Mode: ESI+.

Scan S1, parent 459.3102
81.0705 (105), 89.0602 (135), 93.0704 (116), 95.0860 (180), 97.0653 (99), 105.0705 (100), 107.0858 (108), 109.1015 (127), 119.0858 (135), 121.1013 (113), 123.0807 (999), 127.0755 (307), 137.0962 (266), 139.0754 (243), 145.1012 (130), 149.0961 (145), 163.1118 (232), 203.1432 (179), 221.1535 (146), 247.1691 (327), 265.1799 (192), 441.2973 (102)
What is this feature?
Composition C28H43O5+; not identified further. Confidence 1.00. Retention time: 11.2 min.
Peak formulas, by exact mass: m/z 81.0705 C6H9+; m/z 93.0704 C7H9+; m/z 95.0860 C7H11+; m/z 97.0653 C6H9O+; m/z 105.0705 C8H9+; m/z 107.0858 C8H11+; m/z 109.1015 C8H13+; m/z 119.0858 C9H11+; m/z 127.0755 C7H11O2+; m/z 137.0962 C9H13O+; m/z 139.0754 C8H11O2+; m/z 149.0961 C10H13O+; m/z 163.1118 C11H15O+; m/z 203.1432 C14H19O+; m/z 221.1535 C14H21O2+; m/z 247.1691 C16H23O2+; m/z 265.1799 C16H25O3+

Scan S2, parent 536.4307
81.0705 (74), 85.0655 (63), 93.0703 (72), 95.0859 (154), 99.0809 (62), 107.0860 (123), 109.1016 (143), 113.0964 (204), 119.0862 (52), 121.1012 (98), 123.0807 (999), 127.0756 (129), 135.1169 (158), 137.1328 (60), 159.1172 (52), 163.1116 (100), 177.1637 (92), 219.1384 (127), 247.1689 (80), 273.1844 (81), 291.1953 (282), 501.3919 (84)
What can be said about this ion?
Composition C32H58NO5+; not identified further. Confidence 0.96. Retention time: 11.2 min.
Peak formulas, by exact mass: m/z 81.0705 C6H9+; m/z 85.0655 C5H9O+; m/z 93.0703 C7H9+; m/z 95.0859 C7H11+; m/z 99.0809 C6H11O+; m/z 107.0860 C8H11+; m/z 109.1016 C8H13+; m/z 113.0964 C7H13O+; m/z 119.0862 C9H11+; m/z 127.0756 C7H11O2+; m/z 135.1169 C10H15+; m/z 137.1328 C10H17+; m/z 159.1172 C12H15+; m/z 163.1116 C11H15O+; m/z 177.1637 C13H21+; m/z 219.1384 C14H19O2+; m/z 247.1689 C16H23O2+; m/z 273.1844 C18H25O2+; m/z 291.1953 C18H27O3+

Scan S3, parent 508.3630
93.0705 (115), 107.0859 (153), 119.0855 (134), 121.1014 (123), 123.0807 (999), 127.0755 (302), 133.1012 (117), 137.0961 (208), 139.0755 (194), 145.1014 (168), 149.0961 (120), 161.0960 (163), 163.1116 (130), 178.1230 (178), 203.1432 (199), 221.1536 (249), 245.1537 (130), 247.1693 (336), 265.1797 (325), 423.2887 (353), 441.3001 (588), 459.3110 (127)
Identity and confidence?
Composition C29H50NO6+; not identified further. Confidence 0.94. Retention time: 11.3 min.
Peak formulas, by exact mass: m/z 93.0705 C7H9+; m/z 107.0859 C8H11+; m/z 119.0855 C9H11+; m/z 127.0755 C7H11O2+; m/z 137.0961 C9H13O+; m/z 139.0755 C8H11O2+; m/z 149.0961 C10H13O+; m/z 161.0960 C11H13O+; m/z 163.1116 C11H15O+; m/z 178.1230 C11H16NO+; m/z 203.1432 C14H19O+; m/z 221.1536 C14H21O2+; m/z 245.1537 C16H21O2+; m/z 247.1693 C16H23O2+; m/z 265.1797 C16H25O3+; m/z 423.2887 C28H39O3+; m/z 441.3001 C28H41O4+; m/z 459.3110 C28H43O5+

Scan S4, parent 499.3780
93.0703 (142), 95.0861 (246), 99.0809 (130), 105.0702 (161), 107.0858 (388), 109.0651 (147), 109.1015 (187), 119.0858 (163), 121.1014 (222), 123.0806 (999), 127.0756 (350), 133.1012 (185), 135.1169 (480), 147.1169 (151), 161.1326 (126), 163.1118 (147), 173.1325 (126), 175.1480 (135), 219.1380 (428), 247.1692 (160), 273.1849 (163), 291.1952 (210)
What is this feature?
Composition C32H51O4+; not identified further. Confidence 1.00. Retention time: 11.3 min.
Peak formulas, by exact mass: m/z 93.0703 C7H9+; m/z 95.0861 C7H11+; m/z 99.0809 C6H11O+; m/z 105.0702 C8H9+; m/z 107.0858 C8H11+; m/z 109.0651 C7H9O+; m/z 109.1015 C8H13+; m/z 119.0858 C9H11+; m/z 127.0756 C7H11O2+; m/z 135.1169 C10H15+; m/z 147.1169 C11H15+; m/z 161.1326 C12H17+; m/z 163.1118 C11H15O+; m/z 173.1325 C13H17+; m/z 175.1480 C13H19+; m/z 219.1380 C14H19O2+; m/z 247.1692 C16H23O2+; m/z 273.1849 C18H25O2+; m/z 291.1952 C18H27O3+

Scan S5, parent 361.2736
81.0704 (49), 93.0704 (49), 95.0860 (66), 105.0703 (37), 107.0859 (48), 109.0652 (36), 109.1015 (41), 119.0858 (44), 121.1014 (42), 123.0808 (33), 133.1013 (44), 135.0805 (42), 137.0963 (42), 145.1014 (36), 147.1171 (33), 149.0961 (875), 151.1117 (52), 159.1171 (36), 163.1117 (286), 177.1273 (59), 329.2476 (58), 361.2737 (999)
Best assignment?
Composition C23H37O3+; not identified further. Confidence 0.99. Retention time: 11.3 min.
Peak formulas, by exact mass: m/z 81.0704 C6H9+; m/z 93.0704 C7H9+; m/z 95.0860 C7H11+; m/z 105.0703 C8H9+; m/z 107.0859 C8H11+; m/z 109.0652 C7H9O+; m/z 109.1015 C8H13+; m/z 119.0858 C9H11+; m/z 135.0805 C9H11O+; m/z 137.0963 C9H13O+; m/z 149.0961 C10H13O+; m/z 151.1117 C10H15O+; m/z 159.1171 C12H15+; m/z 163.1117 C11H15O+; m/z 177.1273 C12H17O+; m/z 329.2476 C22H33O2+; m/z 361.2737 C23H37O3+ (precursor)

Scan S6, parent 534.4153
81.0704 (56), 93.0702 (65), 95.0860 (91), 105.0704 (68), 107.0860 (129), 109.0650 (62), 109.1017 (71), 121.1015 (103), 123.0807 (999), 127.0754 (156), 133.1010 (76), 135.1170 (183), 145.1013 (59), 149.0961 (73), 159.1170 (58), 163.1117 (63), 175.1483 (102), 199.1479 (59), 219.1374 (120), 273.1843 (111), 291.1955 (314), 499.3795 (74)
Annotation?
Composition C32H56NO5+; not identified further. Confidence 0.98. Retention time: 11.4 min.
Peak formulas, by exact mass: m/z 81.0704 C6H9+; m/z 93.0702 C7H9+; m/z 95.0860 C7H11+; m/z 105.0704 C8H9+; m/z 107.0860 C8H11+; m/z 109.0650 C7H9O+; m/z 109.1017 C8H13+; m/z 127.0754 C7H11O2+; m/z 135.1170 C10H15+; m/z 149.0961 C10H13O+; m/z 159.1170 C12H15+; m/z 163.1117 C11H15O+; m/z 175.1483 C13H19+; m/z 199.1479 C15H19+; m/z 219.1374 C14H19O2+; m/z 291.1955 C18H27O3+; m/z 499.3795 C32H51O4+

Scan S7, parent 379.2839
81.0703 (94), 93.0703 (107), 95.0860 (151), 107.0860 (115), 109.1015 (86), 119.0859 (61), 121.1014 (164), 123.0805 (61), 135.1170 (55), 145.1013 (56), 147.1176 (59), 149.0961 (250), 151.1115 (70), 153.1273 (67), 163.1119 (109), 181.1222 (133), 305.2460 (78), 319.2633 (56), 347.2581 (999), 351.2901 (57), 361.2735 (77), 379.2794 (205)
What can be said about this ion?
Composition C23H39O4+; not identified further. Confidence 0.99. Retention time: 11.4 min.
Peak formulas, by exact mass: m/z 81.0703 C6H9+; m/z 93.0703 C7H9+; m/z 95.0860 C7H11+; m/z 107.0860 C8H11+; m/z 109.1015 C8H13+; m/z 119.0859 C9H11+; m/z 135.1170 C10H15+; m/z 147.1176 C11H15+; m/z 149.0961 C10H13O+; m/z 151.1115 C10H15O+; m/z 153.1273 C10H17O+; m/z 163.1119 C11H15O+; m/z 181.1222 C11H17O2+; m/z 319.2633 C21H35O2+; m/z 347.2581 C22H35O3+; m/z 351.2901 C22H39O3+; m/z 361.2735 C23H37O3+

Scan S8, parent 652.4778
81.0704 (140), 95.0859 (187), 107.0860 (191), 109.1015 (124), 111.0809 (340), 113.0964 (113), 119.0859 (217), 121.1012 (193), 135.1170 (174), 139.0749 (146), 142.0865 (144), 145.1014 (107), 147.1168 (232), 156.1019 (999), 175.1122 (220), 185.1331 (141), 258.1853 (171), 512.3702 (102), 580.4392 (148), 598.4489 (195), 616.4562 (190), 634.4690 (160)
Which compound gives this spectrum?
Composition C37H66NO8+; not identified further. Confidence 0.97. Retention time: 11.4 min.
Peak formulas, by exact mass: m/z 81.0704 C6H9+; m/z 95.0859 C7H11+; m/z 107.0860 C8H11+; m/z 109.1015 C8H13+; m/z 111.0809 C7H11O+; m/z 113.0964 C7H13O+; m/z 119.0859 C9H11+; m/z 135.1170 C10H15+; m/z 139.0749 C8H11O2+; m/z 142.0865 C7H12NO2+; m/z 147.1168 C11H15+; m/z 156.1019 C8H14NO2+; m/z 175.1122 C12H15O+; m/z 185.1331 C14H17+; m/z 258.1853 C17H24NO+; m/z 512.3702 C29H52O7+•; m/z 598.4489 C37H60NO5+; m/z 616.4562 C37H62NO6+; m/z 634.4690 C37H64NO7+

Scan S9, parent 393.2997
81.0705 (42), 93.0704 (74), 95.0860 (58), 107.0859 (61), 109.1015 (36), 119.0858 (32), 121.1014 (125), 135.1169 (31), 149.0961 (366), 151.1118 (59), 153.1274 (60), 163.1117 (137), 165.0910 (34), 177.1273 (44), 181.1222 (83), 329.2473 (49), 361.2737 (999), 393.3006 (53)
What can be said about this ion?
Composition C24H41O4+; not identified further. Confidence 0.99. Retention time: 11.4 min.
Peak formulas, by exact mass: m/z 81.0705 C6H9+; m/z 93.0704 C7H9+; m/z 95.0860 C7H11+; m/z 107.0859 C8H11+; m/z 149.0961 C10H13O+; m/z 151.1118 C10H15O+; m/z 153.1274 C10H17O+; m/z 163.1117 C11H15O+; m/z 177.1273 C12H17O+; m/z 181.1222 C11H17O2+; m/z 329.2473 C22H33O2+; m/z 361.2737 C23H37O3+; m/z 393.3006 C24H41O4+ (precursor)

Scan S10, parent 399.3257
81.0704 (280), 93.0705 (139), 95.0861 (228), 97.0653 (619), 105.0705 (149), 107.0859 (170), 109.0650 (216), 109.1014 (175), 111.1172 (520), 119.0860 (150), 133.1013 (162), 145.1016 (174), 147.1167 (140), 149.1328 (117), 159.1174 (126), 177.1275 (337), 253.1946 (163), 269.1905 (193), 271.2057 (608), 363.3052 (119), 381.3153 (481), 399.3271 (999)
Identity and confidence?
Composition C27H43O2+; not identified further. Class: Steroids and steroid derivatives. Confidence 1.00. Retention time: 11.5 min.
Peak formulas, by exact mass: m/z 81.0704 C6H9+; m/z 93.0705 C7H9+; m/z 95.0861 C7H11+; m/z 97.0653 C6H9O+; m/z 105.0705 C8H9+; m/z 107.0859 C8H11+; m/z 109.0650 C7H9O+; m/z 109.1014 C8H13+; m/z 111.1172 C8H15+; m/z 119.0860 C9H11+; m/z 147.1167 C11H15+; m/z 149.1328 C11H17+; m/z 159.1174 C12H15+; m/z 177.1275 C12H17O+; m/z 253.1946 C19H25+; m/z 269.1905 C19H25O+; m/z 271.2057 C19H27O+; m/z 363.3052 C27H39+; m/z 381.3153 C27H41O+; m/z 399.3271 C27H43O2+ (precursor)

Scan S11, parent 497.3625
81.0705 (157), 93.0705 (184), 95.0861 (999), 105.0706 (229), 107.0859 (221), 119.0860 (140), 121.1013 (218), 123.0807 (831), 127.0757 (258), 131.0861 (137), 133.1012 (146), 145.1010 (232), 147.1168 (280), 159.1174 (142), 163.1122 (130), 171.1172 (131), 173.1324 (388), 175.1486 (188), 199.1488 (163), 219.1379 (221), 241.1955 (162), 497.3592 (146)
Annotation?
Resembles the [M+H-H2O]+ spectrum of enoxolone (CC1(C(=O)O)CCC2(C)CCC3(C)C(=CC(=O)C4C5(C)CCC(O)C(C)(C)C5CCC43C)C2C1, m/z 453.3363); the precursor differs by +C2H4O. Ion formula C32H49O4+. Treat the relationship as a lead only. Retention time: 11.5 min.
Peak formulas, by exact mass: m/z 81.0705 C6H9+; m/z 93.0705 C7H9+; m/z 95.0861 C7H11+; m/z 105.0706 C8H9+; m/z 107.0859 C8H11+; m/z 119.0860 C9H11+; m/z 147.1168 C11H15+; m/z 159.1174 C12H15+; m/z 163.1122 C11H15O+; m/z 171.1172 C13H15+; m/z 173.1324 C13H17+; m/z 175.1486 C13H19+; m/z 199.1488 C15H19+; m/z 219.1379 C14H19O2+; m/z 497.3592 C32H49O4+ (precursor)

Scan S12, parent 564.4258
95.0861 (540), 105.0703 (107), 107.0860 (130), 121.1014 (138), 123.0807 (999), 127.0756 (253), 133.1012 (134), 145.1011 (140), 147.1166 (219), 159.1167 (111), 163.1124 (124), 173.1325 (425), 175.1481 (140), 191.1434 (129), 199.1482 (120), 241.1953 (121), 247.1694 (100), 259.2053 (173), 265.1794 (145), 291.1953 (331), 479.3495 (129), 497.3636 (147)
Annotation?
Composition C33H58NO6+; not identified further. Confidence 0.98. Retention time: 11.5 min.
Peak formulas, by exact mass: m/z 95.0861 C7H11+; m/z 105.0703 C8H9+; m/z 107.0860 C8H11+; m/z 127.0756 C7H11O2+; m/z 147.1166 C11H15+; m/z 159.1167 C12H15+; m/z 163.1124 C11H15O+; m/z 173.1325 C13H17+; m/z 175.1481 C13H19+; m/z 191.1434 C13H19O+; m/z 199.1482 C15H19+; m/z 241.1953 C18H25+; m/z 247.1694 C16H23O2+; m/z 259.2053 C18H27O+; m/z 265.1794 C16H25O3+; m/z 291.1953 C18H27O3+; m/z 497.3636 C32H49O4+

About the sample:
Source given for the study: environmental samples
MS platform: Q Exactive
Extract: PPL solid-phase extraction
Setting: sea foam
Material: seawater dissolved organic matter
Method: positive mode
Dataset: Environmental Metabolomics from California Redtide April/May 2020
